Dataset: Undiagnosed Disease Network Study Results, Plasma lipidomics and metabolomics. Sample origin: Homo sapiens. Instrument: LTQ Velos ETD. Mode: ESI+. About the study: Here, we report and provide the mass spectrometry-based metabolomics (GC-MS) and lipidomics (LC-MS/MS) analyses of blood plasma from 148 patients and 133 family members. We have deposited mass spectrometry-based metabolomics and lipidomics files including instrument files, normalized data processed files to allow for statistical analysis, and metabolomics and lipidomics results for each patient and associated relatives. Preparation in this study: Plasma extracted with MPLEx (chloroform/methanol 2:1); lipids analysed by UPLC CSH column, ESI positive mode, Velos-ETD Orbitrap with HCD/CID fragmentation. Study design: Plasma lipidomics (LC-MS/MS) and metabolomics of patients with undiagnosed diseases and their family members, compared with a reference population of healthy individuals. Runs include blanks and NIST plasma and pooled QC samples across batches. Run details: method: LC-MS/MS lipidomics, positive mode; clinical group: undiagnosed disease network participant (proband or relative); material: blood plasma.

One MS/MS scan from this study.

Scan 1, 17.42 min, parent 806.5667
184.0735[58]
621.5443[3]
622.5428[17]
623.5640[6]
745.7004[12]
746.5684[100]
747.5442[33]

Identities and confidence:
1 (806.5667): PC 38:6, C46H80NO8P, [M+H]+; phosphatidylcholine by its class-specific fragments.
Peak formulas, by exact mass: 184.0735: C5H15NO4P+
